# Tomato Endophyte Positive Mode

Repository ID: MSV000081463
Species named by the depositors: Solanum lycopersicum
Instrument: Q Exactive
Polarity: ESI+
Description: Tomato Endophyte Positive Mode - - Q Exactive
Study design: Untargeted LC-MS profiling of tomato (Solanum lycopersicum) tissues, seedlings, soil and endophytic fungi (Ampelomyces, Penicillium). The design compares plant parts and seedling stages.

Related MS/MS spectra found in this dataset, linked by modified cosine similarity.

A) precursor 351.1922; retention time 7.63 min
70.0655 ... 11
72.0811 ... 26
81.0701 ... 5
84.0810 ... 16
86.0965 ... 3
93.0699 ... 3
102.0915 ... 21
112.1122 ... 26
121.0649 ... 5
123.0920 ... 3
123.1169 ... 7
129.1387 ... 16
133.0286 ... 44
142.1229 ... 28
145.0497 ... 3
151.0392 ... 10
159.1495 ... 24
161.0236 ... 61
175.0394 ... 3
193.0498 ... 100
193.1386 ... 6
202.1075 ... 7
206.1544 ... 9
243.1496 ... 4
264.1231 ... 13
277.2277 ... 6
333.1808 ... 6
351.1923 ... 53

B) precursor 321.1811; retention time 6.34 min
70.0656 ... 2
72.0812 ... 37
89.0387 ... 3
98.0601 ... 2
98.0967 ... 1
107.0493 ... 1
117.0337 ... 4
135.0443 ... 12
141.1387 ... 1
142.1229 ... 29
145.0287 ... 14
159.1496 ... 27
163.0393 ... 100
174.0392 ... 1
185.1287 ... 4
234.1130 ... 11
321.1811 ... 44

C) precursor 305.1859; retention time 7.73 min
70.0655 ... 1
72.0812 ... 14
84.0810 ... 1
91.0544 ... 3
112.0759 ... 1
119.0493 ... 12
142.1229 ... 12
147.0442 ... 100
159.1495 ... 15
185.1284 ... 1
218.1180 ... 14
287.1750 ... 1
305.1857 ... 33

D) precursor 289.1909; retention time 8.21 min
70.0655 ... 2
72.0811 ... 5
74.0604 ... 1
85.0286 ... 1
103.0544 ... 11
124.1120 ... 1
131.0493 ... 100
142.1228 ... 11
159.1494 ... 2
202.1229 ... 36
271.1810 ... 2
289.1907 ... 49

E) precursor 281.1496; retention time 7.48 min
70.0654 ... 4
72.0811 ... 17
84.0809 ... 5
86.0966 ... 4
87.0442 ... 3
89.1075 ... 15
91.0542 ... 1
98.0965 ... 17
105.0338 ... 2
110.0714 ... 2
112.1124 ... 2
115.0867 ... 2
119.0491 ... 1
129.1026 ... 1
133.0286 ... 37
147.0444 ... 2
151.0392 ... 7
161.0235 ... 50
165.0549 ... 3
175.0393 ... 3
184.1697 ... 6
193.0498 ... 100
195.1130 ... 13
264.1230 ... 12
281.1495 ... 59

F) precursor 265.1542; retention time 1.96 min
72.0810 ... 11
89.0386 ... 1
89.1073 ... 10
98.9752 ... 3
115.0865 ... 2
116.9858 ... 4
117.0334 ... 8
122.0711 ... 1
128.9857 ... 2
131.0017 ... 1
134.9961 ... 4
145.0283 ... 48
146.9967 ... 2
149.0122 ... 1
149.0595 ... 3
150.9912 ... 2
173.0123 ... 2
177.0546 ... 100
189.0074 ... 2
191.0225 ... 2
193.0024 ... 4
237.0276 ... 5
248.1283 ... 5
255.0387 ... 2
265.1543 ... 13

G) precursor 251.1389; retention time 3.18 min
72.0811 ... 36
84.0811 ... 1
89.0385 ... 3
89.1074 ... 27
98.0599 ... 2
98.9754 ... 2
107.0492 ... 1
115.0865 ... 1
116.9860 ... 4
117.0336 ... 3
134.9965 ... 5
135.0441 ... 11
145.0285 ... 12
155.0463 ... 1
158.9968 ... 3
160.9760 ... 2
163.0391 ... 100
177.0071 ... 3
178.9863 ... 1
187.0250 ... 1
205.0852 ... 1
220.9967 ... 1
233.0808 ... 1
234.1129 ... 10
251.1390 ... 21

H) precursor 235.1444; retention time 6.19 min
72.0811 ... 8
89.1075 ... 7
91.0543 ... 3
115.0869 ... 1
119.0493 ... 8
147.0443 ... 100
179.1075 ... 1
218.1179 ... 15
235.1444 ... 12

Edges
G to F: +14.0154, +CH2
F to E: +15.9953, +O
H to G: +15.9944, +O
E to A: +70.0427, +C4H6O
H to C: +70.0415, +C4H6O
D to C: +15.9951, +O
C to B: +15.9951, +O

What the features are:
F: Neutral losses: H3N (ammonia) to 248.1283, C10H8O3 (a feruloyl unit) to 89.1073. Diagnostic: 177.0546 feruloyl acylium. C14H20N2O3, seen as [M+H]+. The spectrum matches Feruloylputrescine, COc1cc(C=CC(=O)NCCCCN)ccc1O (MSI level 2).
G: [M+H]+ of C13H18N2O3. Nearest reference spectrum Caffeoyl putrescin, NCCCCNC(=O)C=Cc1ccc(O)c(O)c1; the fit is partial, so an isomer is as likely.
E: Main product ions: 193.0498 C10H9O4+, 133.0286 C8H5O2+. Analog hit: Feruloylputrescine | COc1cc(C=CC(=O)NCCCCN)ccc1O | [M+H]+ | delta +15.9949 | +O. (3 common, 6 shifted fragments) Ion C14H21N2O4+, neutral C14H20N2O4. The link is tentative.
H: C13H18N2O2, [M+H]+: Coumaroyl putrescin or an isomer (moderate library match). C(N)CCCNC(=O)C=Cc1ccc(O)cc1
A: Main product ions: 193.0498 C10H9O4+, 161.0236 C9H5O3+, 142.1229 C8H16NO+, 133.0286 C8H5O2+. Likely formula C18H26N2O5 ([M+H]+, ion C18H27N2O5+).
C: Fragment formulas: 159.1495 C8H19N2O+, 147.0442 C9H7O2+. Likely formula C17H24N2O3 ([M+H]+, ion C17H25N2O3+).
D: Assigned ions: 202.1229 C13H16NO+, 142.1228 C8H16NO+, 131.0493 C9H7O+, 103.0544 C8H7+. Likely formula C17H24N2O2 ([M+H]+, ion C17H25N2O2+).
B: Assigned ions: 163.0393 C9H7O3+, 159.1496 C8H19N2O+, 142.1229 C8H16NO+, 72.0812 C4H10N+. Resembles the [M+H]+ spectrum of Caffeoyl putrescin (NCCCCNC(=O)C=Cc1ccc(O)c(O)c1, m/z 251.1390); the precursor differs by +C4H6O. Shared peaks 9, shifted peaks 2. That gives C17H24N2O4 ([M+H]+). Treat the relationship as a lead only.
